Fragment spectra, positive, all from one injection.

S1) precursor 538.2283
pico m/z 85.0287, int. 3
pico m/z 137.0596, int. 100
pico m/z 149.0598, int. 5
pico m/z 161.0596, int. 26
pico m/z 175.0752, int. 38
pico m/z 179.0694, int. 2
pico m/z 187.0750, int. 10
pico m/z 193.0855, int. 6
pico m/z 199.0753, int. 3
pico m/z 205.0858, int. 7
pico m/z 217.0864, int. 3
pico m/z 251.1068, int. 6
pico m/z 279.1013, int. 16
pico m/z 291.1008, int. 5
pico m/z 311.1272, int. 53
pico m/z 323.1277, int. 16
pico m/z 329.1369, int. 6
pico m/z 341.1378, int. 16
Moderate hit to Dehydrodiconiferyl alcohol 4-O-beta-D-glucopyranoside, COc1cc(C2Oc3c(OC)cc(C=CCO)cc3C2CO)ccc1OC1OC(CO)C(O)C(O)C1O; C26H32O11 as [M+NH4]+. The formula is firmer than the structure. RT = 4.4 min.
Assigned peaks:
  85.0287 C4H5O2+
  137.0596 C8H9O2+
  149.0598 C9H9O2+
  161.0596 C10H9O2+
  175.0752 C11H11O2+
  187.0750 C12H11O2+
  193.0855 C11H13O3+
  199.0753 C13H11O2+
  205.0858 C12H13O3+
  217.0864 C13H13O3+
  251.1068 C17H15O2+
  279.1013 C18H15O3+
  291.1008 C19H15O3+
  311.1272 C19H19O4+
  341.1378 C20H21O5+

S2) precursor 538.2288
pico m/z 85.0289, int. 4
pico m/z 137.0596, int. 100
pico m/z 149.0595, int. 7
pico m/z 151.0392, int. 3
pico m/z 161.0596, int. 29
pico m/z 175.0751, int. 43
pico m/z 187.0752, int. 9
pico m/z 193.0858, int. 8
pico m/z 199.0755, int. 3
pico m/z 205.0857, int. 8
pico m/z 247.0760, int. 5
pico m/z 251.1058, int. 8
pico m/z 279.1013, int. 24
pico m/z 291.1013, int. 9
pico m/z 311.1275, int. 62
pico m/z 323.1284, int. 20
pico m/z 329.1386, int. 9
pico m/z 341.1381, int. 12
Formula C26H32O11, ion [M+NH4]+. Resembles Dehydrodiconiferyl alcohol 4-O-beta-D-glucopyranoside (COc1cc(C2Oc3c(OC)cc(C=CCO)cc3C2CO)ccc1OC1OC(CO)C(O)C(O)C1O) but not peak for peak; possibly an isomer. Belongs to Phenylpropanoids and polyketides > 2-arylbenzofuran flavonoids. RT = 4.3 min.
Assigned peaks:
  85.0289 C4H5O2+
  137.0596 C8H9O2+
  149.0595 C9H9O2+
  151.0392 C8H7O3+
  161.0596 C10H9O2+
  175.0751 C11H11O2+
  187.0752 C12H11O2+
  193.0858 C11H13O3+
  199.0755 C13H11O2+
  205.0857 C12H13O3+
  247.0760 C17H11O2+
  251.1058 C17H15O2+
  279.1013 C18H15O3+
  291.1013 C19H15O3+
  311.1275 C19H19O4+
  329.1386 C19H21O5+
  341.1381 C20H21O5+

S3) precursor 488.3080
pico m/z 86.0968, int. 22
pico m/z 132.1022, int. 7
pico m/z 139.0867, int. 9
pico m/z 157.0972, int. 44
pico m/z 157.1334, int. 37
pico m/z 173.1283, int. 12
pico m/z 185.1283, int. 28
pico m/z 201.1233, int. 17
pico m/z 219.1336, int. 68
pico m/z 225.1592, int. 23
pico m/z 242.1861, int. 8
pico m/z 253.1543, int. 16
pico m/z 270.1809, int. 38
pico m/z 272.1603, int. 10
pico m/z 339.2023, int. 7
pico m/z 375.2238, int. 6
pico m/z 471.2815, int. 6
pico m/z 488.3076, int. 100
Likely formula C22H41N5O7 ([M+H]+, ion C22H42N5O7+). Likely class: Carboxylic acids and derivatives. RT = 4.3 min.
Assigned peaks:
  86.0968 C5H12N+
  132.1022 C6H14NO2+
  139.0867 C7H11N2O+
  157.0972 C7H13N2O2+
  157.1334 C8H17N2O+
  173.1283 C8H17N2O2+
  185.1283 C9H17N2O2+
  201.1233 C9H17N2O3+
  219.1336 C9H19N2O4+
  225.1592 C12H21N2O2+
  242.1861 C12H24N3O2+
  253.1543 C13H21N2O3+
  270.1809 C13H24N3O3+
  272.1603 C12H22N3O4+
  339.2023 C16H27N4O4+
  375.2238 C16H31N4O6+
  471.2815 C22H39N4O7+ loss of NH3
  488.3076 precursor

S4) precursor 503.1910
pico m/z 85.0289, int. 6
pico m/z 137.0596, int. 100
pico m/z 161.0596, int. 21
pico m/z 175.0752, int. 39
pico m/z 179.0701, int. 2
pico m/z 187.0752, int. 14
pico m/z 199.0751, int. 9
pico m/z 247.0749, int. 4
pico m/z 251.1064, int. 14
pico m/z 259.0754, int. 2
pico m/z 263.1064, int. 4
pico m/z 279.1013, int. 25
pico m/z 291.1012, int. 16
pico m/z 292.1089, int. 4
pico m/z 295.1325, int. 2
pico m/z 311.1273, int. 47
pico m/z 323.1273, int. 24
Composition C26H31O10+; not identified further. RT = 4.4 min.
Assigned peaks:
  85.0289 C4H5O2+
  137.0596 C8H9O2+
  161.0596 C10H9O2+
  175.0752 C11H11O2+
  187.0752 C12H11O2+
  199.0751 C13H11O2+
  251.1064 C17H15O2+
  279.1013 C18H15O3+
  291.1012 C19H15O3+
  311.1273 C19H19O4+
  323.1273 C20H19O4+

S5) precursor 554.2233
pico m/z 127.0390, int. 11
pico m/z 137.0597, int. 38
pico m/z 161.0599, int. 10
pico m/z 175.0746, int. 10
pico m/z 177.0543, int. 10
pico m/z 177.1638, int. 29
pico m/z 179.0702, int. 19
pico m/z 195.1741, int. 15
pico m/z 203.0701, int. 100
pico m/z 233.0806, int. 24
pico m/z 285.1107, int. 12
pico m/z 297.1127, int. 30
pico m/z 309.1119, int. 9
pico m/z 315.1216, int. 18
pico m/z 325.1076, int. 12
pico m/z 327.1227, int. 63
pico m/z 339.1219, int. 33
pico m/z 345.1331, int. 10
Likely formula C26H32O12 ([M+NH4]+, ion C26H36NO12+). RT = 4.3 min.
Assigned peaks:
  137.0597 C8H9O2+
  161.0599 C10H9O2+
  175.0746 C11H11O2+
  177.0543 C10H9O3+
  177.1638 C13H21+
  179.0702 C10H11O3+
  195.1741 C13H23O+
  203.0701 C12H11O3+
  233.0806 C13H13O4+
  297.1127 C18H17O4+
  327.1227 C19H19O5+
  345.1331 C19H21O6+

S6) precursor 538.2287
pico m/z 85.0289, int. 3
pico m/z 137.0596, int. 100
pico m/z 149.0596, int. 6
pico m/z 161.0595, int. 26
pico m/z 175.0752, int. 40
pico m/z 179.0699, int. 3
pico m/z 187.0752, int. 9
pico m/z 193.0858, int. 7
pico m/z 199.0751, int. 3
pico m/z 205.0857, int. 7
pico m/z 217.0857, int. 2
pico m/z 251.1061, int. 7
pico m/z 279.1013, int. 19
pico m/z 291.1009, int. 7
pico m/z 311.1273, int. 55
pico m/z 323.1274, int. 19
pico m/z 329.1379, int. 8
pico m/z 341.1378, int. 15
Neutral formula C26H32O11 ([M+NH4]+); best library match Dehydrodiconiferyl alcohol 4-O-beta-D-glucopyranoside, SMILES COc1cc(C2Oc3c(OC)cc(C=CCO)cc3C2CO)ccc1OC1OC(CO)C(O)C(O)C1O. Regioisomers cannot be ruled out by MS2. RT = 4.4 min.
Assigned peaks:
  85.0289 C4H5O2+
  137.0596 C8H9O2+
  149.0596 C9H9O2+
  161.0595 C10H9O2+
  175.0752 C11H11O2+
  187.0752 C12H11O2+
  193.0858 C11H13O3+
  199.0751 C13H11O2+
  205.0857 C12H13O3+
  217.0857 C13H13O3+
  251.1061 C17H15O2+
  279.1013 C18H15O3+
  291.1009 C19H15O3+
  311.1273 C19H19O4+
  329.1379 C19H21O5+
  341.1378 C20H21O5+

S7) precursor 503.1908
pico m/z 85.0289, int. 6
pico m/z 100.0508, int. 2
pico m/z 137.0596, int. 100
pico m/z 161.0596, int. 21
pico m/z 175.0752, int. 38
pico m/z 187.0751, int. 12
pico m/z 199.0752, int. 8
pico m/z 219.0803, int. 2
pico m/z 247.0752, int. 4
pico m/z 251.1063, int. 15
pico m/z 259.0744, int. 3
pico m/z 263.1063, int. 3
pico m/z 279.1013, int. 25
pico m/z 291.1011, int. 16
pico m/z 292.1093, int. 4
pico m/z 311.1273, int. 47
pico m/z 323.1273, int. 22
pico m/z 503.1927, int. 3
Composition C26H31O10+; not identified further. RT = 4.4 min.
Assigned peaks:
  85.0289 C4H5O2+
  137.0596 C8H9O2+
  161.0596 C10H9O2+
  175.0752 C11H11O2+
  187.0751 C12H11O2+
  199.0752 C13H11O2+
  251.1063 C17H15O2+
  279.1013 C18H15O3+
  291.1011 C19H15O3+
  311.1273 C19H19O4+
  323.1273 C20H19O4+
  503.1927 precursor

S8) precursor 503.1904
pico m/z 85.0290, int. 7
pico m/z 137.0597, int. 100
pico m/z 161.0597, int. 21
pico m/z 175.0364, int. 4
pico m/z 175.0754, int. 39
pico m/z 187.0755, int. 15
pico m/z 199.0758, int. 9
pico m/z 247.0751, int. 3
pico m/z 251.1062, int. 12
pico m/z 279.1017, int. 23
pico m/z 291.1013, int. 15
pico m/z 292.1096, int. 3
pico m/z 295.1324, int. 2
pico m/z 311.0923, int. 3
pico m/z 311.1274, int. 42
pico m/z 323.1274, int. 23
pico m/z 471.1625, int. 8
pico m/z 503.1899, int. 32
Composition C26H31O10+; not identified further. RT = 4.3 min.
Assigned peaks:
  85.0290 C4H5O2+
  137.0597 C8H9O2+
  161.0597 C10H9O2+
  175.0754 C11H11O2+
  187.0755 C12H11O2+
  199.0758 C13H11O2+
  251.1062 C17H15O2+
  279.1017 C18H15O3+
  291.1013 C19H15O3+
  311.1274 C19H19O4+
  323.1274 C20H19O4+
  503.1899 precursor

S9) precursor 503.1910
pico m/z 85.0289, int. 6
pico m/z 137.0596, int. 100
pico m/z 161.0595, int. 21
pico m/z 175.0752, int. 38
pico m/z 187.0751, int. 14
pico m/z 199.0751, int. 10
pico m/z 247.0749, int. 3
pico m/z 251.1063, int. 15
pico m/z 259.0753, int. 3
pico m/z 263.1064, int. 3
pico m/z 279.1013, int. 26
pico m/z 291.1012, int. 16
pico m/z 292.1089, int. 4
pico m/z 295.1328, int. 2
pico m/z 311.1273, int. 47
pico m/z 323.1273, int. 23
Composition C26H31O10+; not identified further. RT = 4.4 min.
Assigned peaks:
  85.0289 C4H5O2+
  137.0596 C8H9O2+
  161.0595 C10H9O2+
  175.0752 C11H11O2+
  187.0751 C12H11O2+
  199.0751 C13H11O2+
  251.1063 C17H15O2+
  279.1013 C18H15O3+
  291.1012 C19H15O3+
  311.1273 C19H19O4+
  323.1273 C20H19O4+

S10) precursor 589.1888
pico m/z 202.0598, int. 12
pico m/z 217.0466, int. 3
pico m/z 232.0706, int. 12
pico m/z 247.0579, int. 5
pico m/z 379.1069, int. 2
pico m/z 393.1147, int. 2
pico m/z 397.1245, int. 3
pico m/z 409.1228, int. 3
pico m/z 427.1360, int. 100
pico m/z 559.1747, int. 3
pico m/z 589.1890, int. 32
Likely formula C27H34O13 ([M+Na]+, ion C27H34NaO13+). Likely class: Organooxygen compounds. RT = 4.4 min.
Structure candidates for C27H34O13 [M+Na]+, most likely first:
  COc1cc(C=CCO)ccc1OC(CO)C(=O)c1cc(OC)c(OC2OC(CO)C(O)C(O)C2O)c(OC)c1 (in silico), p=0.17
  other, p=0.83
Assigned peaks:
  202.0598 C10H11NaO3+•
  232.0706 C11H13NaO4+•
  247.0579 C11H12NaO5+
  427.1360 C21H24NaO8+
  589.1890 precursor

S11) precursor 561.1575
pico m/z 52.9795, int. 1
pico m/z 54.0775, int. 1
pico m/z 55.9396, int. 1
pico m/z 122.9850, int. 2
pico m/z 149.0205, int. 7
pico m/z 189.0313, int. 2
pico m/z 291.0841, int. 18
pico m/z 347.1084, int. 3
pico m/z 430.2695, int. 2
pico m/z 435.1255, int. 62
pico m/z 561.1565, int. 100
Composition C25H30NaO13+; not identified further. RT = 4.4 min.
Assigned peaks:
  149.0205 C6H6NaO3+
  291.0841 C13H16NaO6+
  435.1255 C19H24NaO10+
  561.1565 precursor

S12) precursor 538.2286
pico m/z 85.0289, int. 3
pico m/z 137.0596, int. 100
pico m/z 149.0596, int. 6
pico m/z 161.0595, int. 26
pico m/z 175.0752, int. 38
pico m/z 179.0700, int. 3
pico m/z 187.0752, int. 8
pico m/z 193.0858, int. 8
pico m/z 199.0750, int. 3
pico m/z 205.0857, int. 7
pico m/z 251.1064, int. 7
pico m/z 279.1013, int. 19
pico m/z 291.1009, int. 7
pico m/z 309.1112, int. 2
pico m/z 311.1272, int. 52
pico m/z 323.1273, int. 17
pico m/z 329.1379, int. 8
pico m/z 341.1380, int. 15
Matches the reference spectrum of Dehydrodiconiferyl alcohol 4-O-beta-D-glucopyranoside. Formula C26H32O11, ion [M+NH4]+, structure COc1cc(C2Oc3c(OC)cc(C=CCO)cc3C2CO)ccc1OC1OC(CO)C(O)C(O)C1O. Regioisomers cannot be ruled out by MS2. Compound class: Phenylpropanoids and polyketides > 2-arylbenzofuran flavonoids. RT = 4.4 min.
Assigned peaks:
  85.0289 C4H5O2+
  137.0596 C8H9O2+
  149.0596 C9H9O2+
  161.0595 C10H9O2+
  175.0752 C11H11O2+
  187.0752 C12H11O2+
  193.0858 C11H13O3+
  199.0750 C13H11O2+
  205.0857 C12H13O3+
  251.1064 C17H15O2+
  279.1013 C18H15O3+
  291.1009 C19H15O3+
  311.1272 C19H19O4+
  329.1379 C19H21O5+
  341.1380 C20H21O5+

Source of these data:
Organism or sample type: Saponaria officinalis
Mass spectrometer: Orbitrap Fusion
Setting: botanical garden, adult live plants
Material: stem
Project: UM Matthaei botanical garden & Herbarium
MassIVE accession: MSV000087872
